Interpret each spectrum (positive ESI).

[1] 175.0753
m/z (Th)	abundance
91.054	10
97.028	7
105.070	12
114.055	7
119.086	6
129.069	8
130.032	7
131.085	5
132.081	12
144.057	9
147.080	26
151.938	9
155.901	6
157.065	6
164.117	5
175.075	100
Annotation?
Composition C11H11O2+; not identified further. It comes off at 1.9 min.
Assigned peaks: 91.054: C7H7+; 97.028: C5H5O2+; 105.070: C8H9+; 119.086: C9H11+; 129.069: C10H9+; 131.085: C10H11+; 144.057: C10H8O+•; 147.080: C10H11O+; 157.065: C11H9O+; 175.075: C11H11O2+ (precursor)

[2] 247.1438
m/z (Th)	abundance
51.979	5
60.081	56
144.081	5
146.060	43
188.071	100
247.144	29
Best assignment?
C14H19N2O2, seen as [M]+; assigned to Hypaphorine, C[N+](C)(C)C(Cc1c[nH]c2ccccc12)C(=O)O. Class: Carboxylic acids and derivatives. It comes off at 1.3 min.
Assigned peaks: 60.081: C3H10N+ protonated trimethylamine; 144.081: C10H10N+; 146.060: C9H8NO+; 188.071: C11H10NO2+ (piece *C(Cc1c[nH]c2ccccc12)C(=O)O); 247.144: C14H19N2O2+ (precursor)
Candidates for C14H19N2O2 [M]+, with the chance of each: Hypaphorine, C[N+](C)(C)C(Cc1c[nH]c2ccccc12)C(=O)O (0.90); not listed (0.10)

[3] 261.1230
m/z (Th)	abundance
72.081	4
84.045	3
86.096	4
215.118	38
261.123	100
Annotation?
C14H17N2O3+; most likely C14H16N2O3 as [M+H]+. No structure assigned. It comes off at 0.7 min.
Assigned peaks: 72.081: C4H10N+; 84.045: C4H6NO+; 86.096: C5H12N+; 215.118: C13H15N2O+; 261.123: C14H17N2O3+ (precursor)

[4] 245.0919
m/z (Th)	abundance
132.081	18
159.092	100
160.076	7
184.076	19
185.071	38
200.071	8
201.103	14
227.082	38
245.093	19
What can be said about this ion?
Composition C13H13N2O3+; not identified further. It comes off at 2.9 min.
Assigned peaks: 132.081: C9H10N+; 159.092: C10H11N2+; 160.076: C10H10NO+; 184.076: C12H10NO+; 185.071: C11H9N2O+; 200.071: C12H10NO2+; 201.103: C12H13N2O+; 227.082: C13H11N2O2+; 245.093: C13H13N2O3+ (precursor)

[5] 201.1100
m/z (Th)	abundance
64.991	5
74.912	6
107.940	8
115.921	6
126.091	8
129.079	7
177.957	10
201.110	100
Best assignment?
No annotation. It comes off at 1.5 min.

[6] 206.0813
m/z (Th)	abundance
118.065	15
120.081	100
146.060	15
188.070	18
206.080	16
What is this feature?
Composition C11H12NO3+; not identified further. It comes off at 2.6 min.
Assigned peaks: 118.065: C8H8N+; 120.081: C8H10N+; 146.060: C9H8NO+; 188.070: C11H10NO2+; 206.080: C11H12NO3+ (precursor)

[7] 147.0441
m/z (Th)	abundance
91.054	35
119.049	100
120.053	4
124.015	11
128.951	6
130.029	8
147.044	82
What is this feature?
Composition C9H7O2+; not identified further. It comes off at 1.3 min.
Assigned peaks: 91.054: C7H7+; 119.049: C8H7O+; 147.044: C9H7O2+ (precursor)

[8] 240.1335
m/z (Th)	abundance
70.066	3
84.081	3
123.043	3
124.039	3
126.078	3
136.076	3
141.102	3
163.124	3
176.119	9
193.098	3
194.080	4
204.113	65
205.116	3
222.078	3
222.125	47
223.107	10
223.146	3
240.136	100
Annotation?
No confident match or formula. It comes off at 0.6 min.

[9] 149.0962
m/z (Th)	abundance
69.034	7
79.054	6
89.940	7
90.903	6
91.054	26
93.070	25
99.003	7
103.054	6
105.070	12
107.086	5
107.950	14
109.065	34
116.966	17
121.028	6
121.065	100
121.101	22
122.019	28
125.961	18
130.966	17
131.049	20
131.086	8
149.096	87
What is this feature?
Composition C10H13O+; not identified further. It comes off at 2.5 min.
Assigned peaks: 69.034: C4H5O+; 79.054: C6H7+; 91.054: C7H7+; 93.070: C7H9+; 103.054: C8H7+; 105.070: C8H9+; 107.086: C8H11+; 109.065: C7H9O+; 121.065: C8H9O+; 121.101: C9H13+; 131.086: C10H11+; 149.096: C10H13O+ (precursor)

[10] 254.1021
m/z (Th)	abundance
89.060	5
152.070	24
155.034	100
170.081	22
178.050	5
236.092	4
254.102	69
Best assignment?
C12H16NO5+; most likely C12H15NO5 as [M+H]+. No structure assigned. It comes off at 2.7 min.
Assigned peaks: 89.060: C4H9O2+; 152.070: C8H10NO2+; 155.034: C7H7O4+; 170.081: C8H12NO3+; 178.050: C9H8NO3+; 236.092: C12H14NO4+; 254.102: C12H16NO5+ (precursor)

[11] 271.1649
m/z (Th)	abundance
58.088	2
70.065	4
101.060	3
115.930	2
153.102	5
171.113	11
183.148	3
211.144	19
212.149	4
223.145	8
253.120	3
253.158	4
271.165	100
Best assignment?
Best ion formula, uncertain: C13H23N2O4+. Class: Carboxylic acids and derivatives. It comes off at 0.7 min.
Assigned peaks: 70.065: C4H8N+; 101.060: C5H9O2+; 153.102: C8H13N2O+; 171.113: C8H15N2O2+; 183.148: C10H19N2O+; 211.144: C11H19N2O2+; 223.145: C12H19N2O2+; 271.165: C13H23N2O4+ (precursor)

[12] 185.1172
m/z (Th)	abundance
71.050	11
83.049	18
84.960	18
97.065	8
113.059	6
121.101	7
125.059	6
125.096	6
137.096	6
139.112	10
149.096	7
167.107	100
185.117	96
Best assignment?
Composition C10H17O3+; not identified further. It comes off at 3.1 min.
Assigned peaks: 71.050: C4H7O+; 83.049: C5H7O+; 97.065: C6H9O+; 113.059: C6H9O2+; 121.101: C9H13+; 125.059: C7H9O2+; 125.096: C8H13O+; 137.096: C9H13O+; 139.112: C9H15O+; 149.096: C10H13O+; 167.107: C10H15O2+; 185.117: C10H17O3+ (precursor)

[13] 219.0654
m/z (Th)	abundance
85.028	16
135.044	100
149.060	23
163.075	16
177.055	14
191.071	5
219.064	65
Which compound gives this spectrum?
C12H11O4+; most likely C12H10O4 as [M+H]+. No structure assigned. It comes off at 2.5 min.
Assigned peaks: 85.028: C4H5O2+; 135.044: C8H7O2+; 149.060: C9H9O2+; 163.075: C10H11O2+; 177.055: C10H9O3+; 191.071: C11H11O3+; 219.064: C12H11O4+ (precursor)

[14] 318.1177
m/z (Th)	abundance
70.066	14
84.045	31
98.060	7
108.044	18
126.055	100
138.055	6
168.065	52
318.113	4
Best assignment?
Composition C13H20NO8+; not identified further. It comes off at 0.7 min.
Assigned peaks: 70.066: C4H8N+; 84.045: C4H6NO+; 98.060: C5H8NO+; 108.044: C6H6NO+; 126.055: C6H8NO2+; 138.055: C7H8NO2+; 168.065: C8H10NO3+

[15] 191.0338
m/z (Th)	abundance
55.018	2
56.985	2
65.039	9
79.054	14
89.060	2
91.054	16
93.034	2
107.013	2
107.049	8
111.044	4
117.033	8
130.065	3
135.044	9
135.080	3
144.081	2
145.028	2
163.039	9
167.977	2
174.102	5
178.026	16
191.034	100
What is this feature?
C10H7O4+; most likely C10H6O4 as [M+H]+. No structure assigned. It comes off at 1.0 min.
Assigned peaks: 55.018: C3H3O+; 91.054: C7H7+; 93.034: C6H5O+; 107.049: C7H7O+; 117.033: C8H5O+; 135.044: C8H7O2+; 145.028: C9H5O2+; 163.039: C9H7O3+; 178.026: C9H6O4+•; 191.034: C10H7O4+ (precursor)

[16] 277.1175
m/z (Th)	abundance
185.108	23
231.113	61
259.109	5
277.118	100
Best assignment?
Best ion formula, uncertain: C14H17N2O4+. It comes off at 0.7 min.
Assigned peaks: 185.108: C12H13N2+; 231.113: C13H15N2O2+; 277.118: C14H17N2O4+ (precursor)

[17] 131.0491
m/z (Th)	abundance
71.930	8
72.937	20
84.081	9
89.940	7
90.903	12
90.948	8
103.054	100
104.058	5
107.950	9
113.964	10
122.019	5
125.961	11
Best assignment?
Composition C9H7O+; not identified further. It comes off at 0.5 min.
Assigned peaks: 103.054: C8H7+
Candidates for C9H8O2 [M+H-H2O]+, with the chance of each: Cinnamic acid, O=C(O)C=Cc1ccccc1 (0.14); not listed (0.86)

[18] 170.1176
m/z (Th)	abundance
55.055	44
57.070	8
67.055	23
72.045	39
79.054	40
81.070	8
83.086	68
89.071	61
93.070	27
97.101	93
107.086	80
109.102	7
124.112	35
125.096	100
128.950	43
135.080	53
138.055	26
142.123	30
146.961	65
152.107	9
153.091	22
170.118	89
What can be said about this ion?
Composition C9H16NO2+; not identified further. It comes off at 2.5 min.
Assigned peaks: 55.055: C4H7+; 57.070: C4H9+; 67.055: C5H7+; 72.045: C3H6NO+; 79.054: C6H7+; 81.070: C6H9+; 83.086: C6H11+; 93.070: C7H9+; 97.101: C7H13+; 107.086: C8H11+; 109.102: C8H13+; 124.112: C8H14N+; 125.096: C8H13O+; 135.080: C9H11O+; 142.123: C8H16NO+; 152.107: C9H14NO+; 153.091: C9H13O2+; 170.118: C9H16NO2+ (precursor)

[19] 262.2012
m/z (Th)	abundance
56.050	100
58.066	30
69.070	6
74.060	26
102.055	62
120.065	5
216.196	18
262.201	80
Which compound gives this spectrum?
C13H28NO4+; most likely C13H27NO4 as [M+H]+. No structure assigned. Class: Carboxylic acids and derivatives. It comes off at 3.0 min.
Assigned peaks: 56.050: C3H6N+; 58.066: C3H8N+; 69.070: C5H9+; 74.060: C3H8NO+; 102.055: C4H8NO2+; 120.065: C4H10NO3+; 216.196: C12H26NO2+; 262.201: C13H28NO4+ (precursor)
Candidates for C13H27NO4 [M+H]+, with the chance of each: NC(CCOCCCCCCCCCO)C(=O)O (in silico) (0.10); not listed (0.90)

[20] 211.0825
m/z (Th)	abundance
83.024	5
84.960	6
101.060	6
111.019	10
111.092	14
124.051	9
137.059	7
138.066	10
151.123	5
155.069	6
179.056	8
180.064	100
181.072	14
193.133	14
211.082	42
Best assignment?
C8H11N4O3+; most likely C8H10N4O3 as [M+H]+. No structure assigned. It comes off at 1.1 min.
Assigned peaks: 83.024: C3H3N2O+; 101.060: C5H9O2+; 111.019: C4H3N2O2+; 111.092: C6H11N2+; 124.051: C5H6N3O+; 138.066: C6H8N3O+; 179.056: C7H7N4O2+; 180.064: C7H8N4O2+•; 181.072: C7H9N4O2+; 211.082: C8H11N4O3+ (precursor)
Candidates for C8H10N4O3 [M+H]+, with the chance of each: COn1c(=O)c2c(ncn2C)n(C)c1=O (in silico) (0.15); 1-methoxy-3,8-dimethyl-7H-purine-2,6-dione, COn1c(=O)c2[nH]c(C)nc2n(C)c1=O (0.07); 6-methoxy-1,4-dimethylpyrazolo[4,5-d]pyrimidine-5,7-dione, COn1c(=O)c2c(cnn2C)n(C)c1=O (0.05); not listed (0.73)

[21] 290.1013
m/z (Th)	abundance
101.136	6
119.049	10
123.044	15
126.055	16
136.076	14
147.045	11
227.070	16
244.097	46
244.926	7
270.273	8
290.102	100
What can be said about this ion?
C15H16NO5+; most likely C15H15NO5 as [M+H]+. No structure assigned. Class: Carboxylic acids and derivatives. It comes off at 2.3 min.
Assigned peaks: 119.049: C8H7O+; 123.044: C7H7O2+; 126.055: C6H8NO2+; 136.076: C8H10NO+; 147.045: C9H7O2+; 227.070: C14H11O3+; 244.097: C14H14NO3+; 290.102: C15H16NO5+ (precursor)
Candidates for C15H15NO5 [M+H]+, with the chance of each: O=C(O)C(Cc1ccc(O)cc1)Nc1ccc(O)c(O)c1 (in silico) (0.12); Cc1occc1C(=O)NC(Cc1ccc(O)cc1)C(=O)O (0.04); not listed (0.84)

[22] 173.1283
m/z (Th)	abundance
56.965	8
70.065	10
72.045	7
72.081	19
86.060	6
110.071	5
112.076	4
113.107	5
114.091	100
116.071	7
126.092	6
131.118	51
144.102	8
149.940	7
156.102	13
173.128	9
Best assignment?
Composition C8H17N2O2+; not identified further. Class: Carboxylic acids and derivatives. It comes off at 0.5 min.
Assigned peaks: 70.065: C4H8N+; 72.045: C3H6NO+; 72.081: C4H10N+; 86.060: C4H8NO+; 112.076: C6H10NO+; 113.107: C6H13N2+; 114.091: C6H12NO+; 116.071: C5H10NO2+; 126.092: C7H12NO+; 131.118: C6H15N2O+; 144.102: C7H14NO2+; 156.102: C8H14NO2+; 173.128: C8H17N2O2+ (precursor)

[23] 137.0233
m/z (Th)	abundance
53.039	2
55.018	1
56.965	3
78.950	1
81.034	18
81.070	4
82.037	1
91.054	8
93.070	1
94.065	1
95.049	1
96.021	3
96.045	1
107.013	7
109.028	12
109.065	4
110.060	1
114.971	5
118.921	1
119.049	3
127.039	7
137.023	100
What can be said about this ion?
Composition C7H5O3+; not identified further. It comes off at 0.9 min.
Assigned peaks: 53.039: C4H5+; 55.018: C3H3O+; 81.034: C5H5O+; 96.021: C5H4O2+•; 109.028: C6H5O2+; 137.023: C7H5O3+ (precursor)

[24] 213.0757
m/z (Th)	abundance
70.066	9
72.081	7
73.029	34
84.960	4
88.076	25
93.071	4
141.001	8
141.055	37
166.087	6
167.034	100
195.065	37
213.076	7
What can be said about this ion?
C10H13O5+; most likely C10H12O5 as [M+H]+. No structure assigned. Class: Organooxygen compounds. It comes off at 1.2 min.
Assigned peaks: 73.029: C3H5O2+; 141.055: C7H9O3+; 167.034: C8H7O4+; 195.065: C10H11O4+; 213.076: C10H13O5+ (precursor)
Candidates for C10H12O5 [M+H]+, with the chance of each: COc1cc(C(=O)CCO)cc(O)c1O (in silico) (0.19); 5-(1,3-dioxolan-2-yl)-3-methoxybenzene-1,2-diol, COc1cc(C2OCCO2)cc(O)c1O (0.06); not listed (0.75)

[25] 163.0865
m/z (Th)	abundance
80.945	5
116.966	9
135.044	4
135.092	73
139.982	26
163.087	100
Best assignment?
Composition C9H11N2O+; not identified further. It comes off at 2.1 min.
Assigned peaks: 135.092: C8H11N2+; 163.087: C9H11N2O+ (precursor)

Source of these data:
Source: Homo sapiens
MS platform: Q Exactive
Run details: time: waking; extract: 80% methanol; material: saliva
Project: SEED - Saliva Dataset
MassIVE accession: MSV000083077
